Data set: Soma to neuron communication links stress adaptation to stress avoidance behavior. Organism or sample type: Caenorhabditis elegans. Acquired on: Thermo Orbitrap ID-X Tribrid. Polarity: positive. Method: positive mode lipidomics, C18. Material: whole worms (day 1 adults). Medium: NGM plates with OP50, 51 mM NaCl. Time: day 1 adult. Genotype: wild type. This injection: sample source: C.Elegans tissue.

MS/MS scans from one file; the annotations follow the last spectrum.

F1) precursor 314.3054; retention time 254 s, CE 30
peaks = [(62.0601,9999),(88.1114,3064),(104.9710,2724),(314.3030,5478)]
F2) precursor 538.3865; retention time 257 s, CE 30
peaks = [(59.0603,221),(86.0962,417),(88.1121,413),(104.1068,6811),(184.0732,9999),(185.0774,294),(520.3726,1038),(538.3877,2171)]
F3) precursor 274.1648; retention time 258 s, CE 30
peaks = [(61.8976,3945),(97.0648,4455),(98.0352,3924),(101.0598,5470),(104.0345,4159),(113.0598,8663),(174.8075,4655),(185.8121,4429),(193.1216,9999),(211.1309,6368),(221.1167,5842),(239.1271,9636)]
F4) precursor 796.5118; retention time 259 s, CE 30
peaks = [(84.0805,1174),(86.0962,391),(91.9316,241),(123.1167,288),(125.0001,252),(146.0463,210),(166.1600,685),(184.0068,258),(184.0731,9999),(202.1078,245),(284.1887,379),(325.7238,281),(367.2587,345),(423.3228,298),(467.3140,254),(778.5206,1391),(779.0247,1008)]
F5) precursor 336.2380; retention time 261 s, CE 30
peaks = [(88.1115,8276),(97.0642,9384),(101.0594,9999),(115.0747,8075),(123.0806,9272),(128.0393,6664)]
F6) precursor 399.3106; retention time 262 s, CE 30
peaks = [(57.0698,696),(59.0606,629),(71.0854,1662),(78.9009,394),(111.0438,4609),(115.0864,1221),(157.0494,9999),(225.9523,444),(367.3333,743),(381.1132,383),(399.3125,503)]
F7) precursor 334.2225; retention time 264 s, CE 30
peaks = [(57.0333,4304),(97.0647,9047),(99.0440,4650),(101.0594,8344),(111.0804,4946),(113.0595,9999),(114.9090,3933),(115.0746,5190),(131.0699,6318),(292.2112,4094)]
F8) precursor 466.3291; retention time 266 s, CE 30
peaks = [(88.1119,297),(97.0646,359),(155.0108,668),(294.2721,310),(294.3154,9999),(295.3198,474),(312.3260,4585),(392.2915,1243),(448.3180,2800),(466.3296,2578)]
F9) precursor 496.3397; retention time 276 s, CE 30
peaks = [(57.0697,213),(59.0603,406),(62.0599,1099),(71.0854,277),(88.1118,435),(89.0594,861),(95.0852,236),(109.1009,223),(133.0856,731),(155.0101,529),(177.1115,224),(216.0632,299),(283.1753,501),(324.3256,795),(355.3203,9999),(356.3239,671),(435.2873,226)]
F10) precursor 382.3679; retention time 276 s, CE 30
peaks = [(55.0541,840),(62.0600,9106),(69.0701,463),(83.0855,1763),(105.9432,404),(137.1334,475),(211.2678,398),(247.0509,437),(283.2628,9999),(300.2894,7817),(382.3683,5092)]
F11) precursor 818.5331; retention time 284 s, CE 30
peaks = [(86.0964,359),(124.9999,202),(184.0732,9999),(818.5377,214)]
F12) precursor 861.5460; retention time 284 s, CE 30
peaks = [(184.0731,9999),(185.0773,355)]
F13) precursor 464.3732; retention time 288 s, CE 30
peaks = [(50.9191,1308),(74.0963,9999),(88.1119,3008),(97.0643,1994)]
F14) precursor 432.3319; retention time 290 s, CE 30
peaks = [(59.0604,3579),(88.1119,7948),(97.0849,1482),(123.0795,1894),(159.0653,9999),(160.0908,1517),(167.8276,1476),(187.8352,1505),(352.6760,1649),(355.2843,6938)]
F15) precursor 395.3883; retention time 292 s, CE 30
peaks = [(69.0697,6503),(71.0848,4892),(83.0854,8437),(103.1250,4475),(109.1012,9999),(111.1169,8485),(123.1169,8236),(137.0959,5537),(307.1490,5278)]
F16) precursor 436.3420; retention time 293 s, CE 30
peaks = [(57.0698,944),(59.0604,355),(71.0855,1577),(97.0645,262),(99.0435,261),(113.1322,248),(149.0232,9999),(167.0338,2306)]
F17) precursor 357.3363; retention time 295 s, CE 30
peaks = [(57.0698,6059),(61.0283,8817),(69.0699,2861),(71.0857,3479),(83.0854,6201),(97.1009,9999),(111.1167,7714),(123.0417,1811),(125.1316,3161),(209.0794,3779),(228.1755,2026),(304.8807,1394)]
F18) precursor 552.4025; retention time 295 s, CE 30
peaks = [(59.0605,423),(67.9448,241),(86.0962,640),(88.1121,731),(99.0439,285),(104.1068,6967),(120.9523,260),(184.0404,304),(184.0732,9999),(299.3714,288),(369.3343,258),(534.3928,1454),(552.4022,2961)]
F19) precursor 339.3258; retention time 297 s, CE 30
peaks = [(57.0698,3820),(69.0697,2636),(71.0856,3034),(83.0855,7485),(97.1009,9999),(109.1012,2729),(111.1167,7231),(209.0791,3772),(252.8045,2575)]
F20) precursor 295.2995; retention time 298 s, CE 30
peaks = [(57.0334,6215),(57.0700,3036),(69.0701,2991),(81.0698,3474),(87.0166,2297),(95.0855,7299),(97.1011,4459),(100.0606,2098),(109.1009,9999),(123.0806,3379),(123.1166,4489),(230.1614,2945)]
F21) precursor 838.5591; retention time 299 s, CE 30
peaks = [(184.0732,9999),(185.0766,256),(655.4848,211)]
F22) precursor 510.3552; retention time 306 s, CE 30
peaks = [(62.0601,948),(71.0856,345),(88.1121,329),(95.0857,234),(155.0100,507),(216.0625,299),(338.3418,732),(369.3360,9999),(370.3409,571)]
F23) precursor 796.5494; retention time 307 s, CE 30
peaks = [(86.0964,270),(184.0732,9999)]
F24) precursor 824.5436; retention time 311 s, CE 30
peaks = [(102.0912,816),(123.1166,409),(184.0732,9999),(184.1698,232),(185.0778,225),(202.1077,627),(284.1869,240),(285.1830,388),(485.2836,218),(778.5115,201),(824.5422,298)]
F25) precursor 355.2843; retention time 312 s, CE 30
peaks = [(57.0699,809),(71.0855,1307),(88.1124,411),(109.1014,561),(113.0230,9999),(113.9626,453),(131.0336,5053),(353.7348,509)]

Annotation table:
F1 (314.3054): Composition C19H40NO2+; not identified further.
Peaks: 62.0601 C2H8NO+; 88.1114 C5H14N+; 314.3030 C19H40NO2+ precursor
F2 (538.3865): lysophosphatidylcholine; LPC 19:0; C27H56NO7P; [M+H]+. Branching and the place of the chain on the backbone are not determined.
Peaks: 86.0962 C5H12N+; 88.1121 C5H14N+; 104.1068 C5H14NO+; 184.0732 C5H15NO4P+; 538.3877 C27H57NO7P+ precursor
F3 (274.1648): Composition C13H24NO5+; not identified further.
Peaks: 97.0648 C6H9O+; 101.0598 C5H9O2+; 113.0598 C6H9O2+; 193.1216 C12H17O2+ loss of CH7NO3; 221.1167 C13H17O3+ loss of 2 H2O + NH3; 239.1271 C13H19O4+ loss of H2O + NH3
F4 (796.5118): Composition C43H75NO10P+; not identified further. Class: Glycerophospholipids.
Ranked candidates for C43H75NO10P [M]+: 0.06 CCCc1cc(C)c(CCCCCCCCC(=O)OCC(COP(=O)(O)OCC[N+](C)(C)C)OC(=O)CCCCCCCCc2oc(CCC)c(C)c2C)o1 (in silico); 0.05 CCCc1cc(C)c(CCCCCCCCC(=O)OC(COC(=O)CCCCCCCCc2oc(CCC)c(C)c2C)COP(=O)(O)OCC[N+](C)(C)C)o1 (in silico); 0.89 none of these
Peaks: 84.0805 C5H10N+; 184.0731 C5H15NO4P+
F5 (336.2380): Composition C16H34NO6+; not identified further. Estimated probability 0.98.
Peaks: 97.0642 C6H9O+; 101.0594 C5H9O2+; 115.0747 C6H11O2+; 123.0806 C8H11O+
F6 (399.3106): Ion C23H43O5+, likely [M+H]+ of C23H42O5; structure open. Class: Fatty Acyls.
Peaks: 57.0698 C4H9+; 71.0854 C5H11+; 111.0438 C6H7O2+; 157.0494 C7H9O4+; 399.3125 C23H43O5+ precursor
F7 (334.2225): Composition C16H32NO6+; not identified further.
Peaks: 57.0333 C3H5O+; 97.0647 C6H9O+; 99.0440 C5H7O2+; 101.0594 C5H9O2+; 111.0804 C7H11O+; 113.0595 C6H9O2+; 115.0746 C6H11O2+; 131.0699 C6H11O3+; 292.2112 C14H30NO5+ loss of C2H2O
F8 (466.3291): Ion C23H49NO6P+, likely [M+H]+ of C23H48NO6P; structure open. Class: Glycerophospholipids.
Peaks: 155.0108 C3H8O5P+; 294.3154 C20H40N+; 312.3260 C20H42NO+; 392.2915 C20H43NO4P+ loss of C3H6O2; 448.3180 C23H47NO5P+ loss of H2O; 466.3296 C23H49NO6P+ precursor
F9 (496.3397): [M+H]+ of LPE 19:0, C24H50NO7P (rule-based lipid annotation). Branching and the place of the chain on the backbone are not determined.
Peaks: 62.0599 C2H8NO+; 88.1118 C5H14N+; 155.0101 C3H8O5P+; 324.3256 C21H42NO+; 355.3203 C22H43O3+
F10 (382.3679): NAE 22:1, C24H47NO2, [M+H]+; N-acylethanolamine by its class-specific fragments.
Peaks: 55.0541 C4H7+; 62.0600 C2H8NO+; 69.0701 C5H9+; 83.0855 C6H11+; 283.2628 C18H35O2+ loss of C6H13N; 300.2894 C18H38NO2+ loss of C6H10; 382.3683 C24H48NO2+ precursor
F11 (818.5331): [M+H]+ of PC 38:8;O, C46H76NO9P.
Peaks: 184.0732 C5H15NO4P+; 818.5377 C46H77NO9P+ precursor
F12 (861.5460): Unknown.
F13 (464.3732): Composition C28H50NO4+; not identified further. Estimated probability 0.91.
Peaks: 74.0963 C4H12N+; 88.1119 C5H14N+; 97.0643 C6H9O+
F14 (432.3319): Composition C23H46NO6+; not identified further. Estimated probability 0.98.
Peaks: 123.0795 C8H11O+; 159.0653 C7H11O4+; 355.2843 C21H39O4+ loss of C2H7NO2
F15 (395.3883): Composition C26H51O2+; not identified further.
Peaks: 69.0697 C5H9+; 71.0848 C5H11+; 83.0854 C6H11+; 109.1012 C8H13+; 111.1169 C8H15+; 123.1169 C9H15+; 137.0959 C9H13O+
F16 (436.3420): Ion C26H46NO4+, likely [M+NH4]+ of C26H42O4; structure open. Estimated probability 0.97.
Peaks: 57.0698 C4H9+; 71.0855 C5H11+; 149.0232 C8H5O3+; 167.0338 C8H7O4+
F17 (357.3363): Ion C22H45O3+, likely [M+H]+ of C22H44O3; structure open.
Ranked candidates for C22H44O3 [M+H]+: 0.23 20-hydroxyicosyl acetate, CC(=O)OCCCCCCCCCCCCCCCCCCCCO; 0.77 none of these
Peaks: 57.0698 C4H9+; 61.0283 C2H5O2+; 69.0699 C5H9+; 71.0857 C5H11+; 83.0854 C6H11+; 97.1009 C7H13+; 111.1167 C8H15+; 125.1316 C9H17+
F18 (552.4025): Level 3: LPC 20:0 | C28H58NO7P | [M+H]+.
Peaks: 86.0962 C5H12N+; 88.1121 C5H14N+; 104.1068 C5H14NO+; 184.0732 C5H15NO4P+; 552.4022 C28H59NO7P+ precursor
F19 (339.3258): Composition C22H43O2+; not identified further. Estimated probability 1.00.
Peaks: 57.0698 C4H9+; 69.0697 C5H9+; 71.0856 C5H11+; 83.0855 C6H11+; 97.1009 C7H13+; 109.1012 C8H13+; 111.1167 C8H15+
F20 (295.2995): Composition C20H39O+; not identified further. Estimated probability 0.99.
Ranked candidates for C20H38O [M+H]+: 0.08 icos-11-en-3-one, CCCCCCCCC=CCCCCCCCC(=O)CC; 0.92 none of these
Peaks: 57.0334 C3H5O+; 57.0700 C4H9+; 69.0701 C5H9+; 81.0698 C6H9+; 95.0855 C7H11+; 97.1011 C7H13+; 109.1009 C8H13+; 123.1166 C9H15+
F21 (838.5591): Composition C46H81NO10P+; not identified further.
Peaks: 184.0732 C5H15NO4P+
F22 (510.3552): LPE 20:0, C25H52NO7P, [M+H]+; lysophosphatidylethanolamine by its class-specific fragments.
Peaks: 62.0601 C2H8NO+; 155.0100 C3H8O5P+; 338.3418 C22H44NO+; 369.3360 C23H45O3+
F23 (796.5494): Ion C44H79NO9P+, likely [M+H]+ of C44H78NO9P; structure open. Class: Glycerophospholipids.
Peaks: 184.0732 C5H15NO4P+
F24 (824.5436): Composition C45H79NO10P+; not identified further. Estimated probability 1.00.
Peaks: 102.0912 C5H12NO+; 123.1166 C9H15+; 184.0732 C5H15NO4P+; 202.1077 C9H16NO4+; 824.5422 C45H79NO10P+ precursor
F25 (355.2843): Ion C21H39O4+, likely [M+H]+ of C21H38O4; structure open. Estimated probability 0.98.
Peaks: 57.0699 C4H9+; 71.0855 C5H11+; 109.1014 C8H13+; 113.0230 C5H5O3+; 131.0336 C5H7O4+
